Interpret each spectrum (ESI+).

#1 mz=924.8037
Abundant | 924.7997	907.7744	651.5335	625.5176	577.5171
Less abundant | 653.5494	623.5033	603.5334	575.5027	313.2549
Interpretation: Level 3: TG 56:6 | C59H102O6 | [M+NH4]+. Retention time: 10.3 min.
Annotated peaks: 924.7997 C59H106NO6+ precursor | 907.7744 C59H103O6+ (NH3 lost) | 653.5494 C43H73O4+ | 651.5335 C43H71O4+ | 625.5176 C41H69O4+ | 623.5033 C41H67O4+ | 603.5334 C39H71O4+ | 577.5171 C37H69O4+ | 575.5027 C37H67O4+

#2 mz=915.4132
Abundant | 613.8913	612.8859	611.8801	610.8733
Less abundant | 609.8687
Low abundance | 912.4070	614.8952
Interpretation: Unassigned. Retention time: 10.5 min.

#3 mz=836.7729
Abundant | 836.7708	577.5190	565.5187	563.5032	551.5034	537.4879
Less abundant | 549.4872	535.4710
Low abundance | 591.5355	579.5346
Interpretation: Level 3: TG 49:1 | C52H98O6 | [M+NH4]+. Retention time: 10.5 min.
Annotated peaks: 836.7708 C52H102NO6+ precursor | 577.5190 C37H69O4+ | 565.5187 C36H69O4+ | 563.5032 C36H67O4+ | 551.5034 C35H67O4+ | 549.4872 C35H65O4+ | 537.4879 C34H65O4+ | 535.4710 C34H63O4+

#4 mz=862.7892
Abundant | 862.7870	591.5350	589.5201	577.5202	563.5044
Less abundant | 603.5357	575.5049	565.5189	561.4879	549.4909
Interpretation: triacylglycerol; TG 51:2; C54H100O6; [M+NH4]+. Retention time: 10.5 min.
Annotated peaks: 862.7870 C54H104NO6+ precursor | 603.5357 C39H71O4+ | 591.5350 C38H71O4+ | 589.5201 C38H69O4+ | 577.5202 C37H69O4+ | 575.5049 C37H67O4+ | 565.5189 C36H69O4+ | 563.5044 C36H67O4+ | 561.4879 C36H65O4+

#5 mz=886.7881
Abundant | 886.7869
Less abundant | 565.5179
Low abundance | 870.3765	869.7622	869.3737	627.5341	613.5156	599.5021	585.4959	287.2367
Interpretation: triacylglycerol; TG 53:4; C56H100O6; [M+NH4]+. Only the total of carbons and double bonds is known. Retention time: 10.5 min.
Annotated peaks: 886.7869 C56H104NO6+ precursor | 869.7622 C56H101O6+ (NH3 lost) | 627.5341 C41H71O4+ | 613.5156 C40H69O4+ | 599.5021 C39H67O4+ | 565.5179 C36H69O4+ | 287.2367 C20H31O+

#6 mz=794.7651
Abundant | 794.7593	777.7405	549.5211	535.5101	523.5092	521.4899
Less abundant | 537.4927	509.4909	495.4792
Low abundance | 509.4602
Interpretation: Ion C50H100NO5+, likely [M+NH4]+ of C50H96O5; structure open. Likely class: Glycerolipids. Confidence 0.97. Retention time: 10.5 min.
Annotated peaks: 794.7593 C50H100NO5+ precursor | 549.5211 C36H69O3+ | 535.5101 C35H67O3+ | 523.5092 C34H67O3+ | 521.4899 C34H65O3+ | 509.4909 C33H65O3+ | 495.4792 C32H63O3+

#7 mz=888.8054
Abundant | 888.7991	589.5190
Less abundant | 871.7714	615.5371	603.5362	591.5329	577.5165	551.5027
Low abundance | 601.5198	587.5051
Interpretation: [M+NH4]+ of TG 53:3, C56H102O6 (rule-based lipid annotation). Retention time: 10.5 min.
Annotated peaks: 888.7991 C56H106NO6+ precursor | 871.7714 C56H103O6+ (NH3 lost) | 615.5371 C40H71O4+ | 603.5362 C39H71O4+ | 601.5198 C39H69O4+ | 591.5329 C38H71O4+ | 589.5190 C38H69O4+ | 587.5051 C38H67O4+ | 577.5165 C37H69O4+ | 551.5027 C35H67O4+

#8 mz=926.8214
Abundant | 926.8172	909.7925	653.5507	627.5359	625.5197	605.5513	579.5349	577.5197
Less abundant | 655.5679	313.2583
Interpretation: Level 3: TG 56:5 | C59H104O6 | [M+NH4]+. Retention time: 10.5 min.
Annotated peaks: 926.8172 C59H108NO6+ precursor | 909.7925 C59H105O6+ (NH3 lost) | 655.5679 C43H75O4+ | 653.5507 C43H73O4+ | 627.5359 C41H71O4+ | 625.5197 C41H69O4+ | 605.5513 C39H73O4+ | 579.5349 C37H71O4+ | 577.5197 C37H69O4+

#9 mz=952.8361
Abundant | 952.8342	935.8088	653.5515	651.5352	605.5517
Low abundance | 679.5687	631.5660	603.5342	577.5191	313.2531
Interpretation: [M+NH4]+ of TG 58:6, C61H106O6 (rule-based lipid annotation). Retention time: 10.6 min.
Annotated peaks: 952.8342 C61H110NO6+ precursor | 935.8088 C61H107O6+ (NH3 lost) | 679.5687 C45H75O4+ | 653.5515 C43H73O4+ | 651.5352 C43H71O4+ | 631.5660 C41H75O4+ | 605.5517 C39H73O4+ | 603.5342 C39H71O4+ | 577.5191 C37H69O4+ | 313.2531 C22H33O+

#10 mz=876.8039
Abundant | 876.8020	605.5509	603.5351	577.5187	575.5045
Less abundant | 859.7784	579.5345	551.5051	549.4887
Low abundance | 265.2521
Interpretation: [M+NH4]+ of TG 52:2, C55H102O6 (rule-based lipid annotation). Retention time: 10.6 min.
Annotated peaks: 876.8020 C55H106NO6+ precursor | 859.7784 C55H103O6+ (NH3 lost) | 605.5509 C39H73O4+ | 603.5351 C39H71O4+ | 579.5345 C37H71O4+ | 577.5187 C37H69O4+ | 575.5045 C37H67O4+ | 551.5051 C35H67O4+ | 549.4887 C35H65O4+

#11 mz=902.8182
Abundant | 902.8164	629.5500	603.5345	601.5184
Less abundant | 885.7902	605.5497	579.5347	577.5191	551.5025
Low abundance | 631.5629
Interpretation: Lipid: TG 54:3 (C57H104O6, [M+NH4]+). Retention time: 10.7 min.
Annotated peaks: 902.8164 C57H108NO6+ precursor | 885.7902 C57H105O6+ (NH3 lost) | 631.5629 C41H75O4+ | 629.5500 C41H73O4+ | 605.5497 C39H73O4+ | 603.5345 C39H71O4+ | 601.5184 C39H69O4+ | 579.5347 C37H71O4+ | 577.5191 C37H69O4+ | 551.5025 C35H67O4+

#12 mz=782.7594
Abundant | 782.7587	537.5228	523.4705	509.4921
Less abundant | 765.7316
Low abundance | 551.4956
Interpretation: Ion C49H100NO5+, likely [M+NH4]+ of C49H96O5; structure open. Likely class: Glycerolipids. Confidence 0.99. Retention time: 10.7 min.
Annotated peaks: 782.7587 C49H100NO5+ precursor | 765.7316 C49H97O5+ (NH3 lost) | 537.5228 C35H69O3+ | 509.4921 C33H65O3+

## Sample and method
Sample origin: Mus musculus
Genotype: RAGE knockout
Material: macrophages
Method: QTOF positive mode
Treatment: adipocyte conditioned medium, BSA
Study: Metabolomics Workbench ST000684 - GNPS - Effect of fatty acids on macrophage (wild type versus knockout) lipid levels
Keywords: Metabolomics Workbench, ST000684, MS analysis
MassIVE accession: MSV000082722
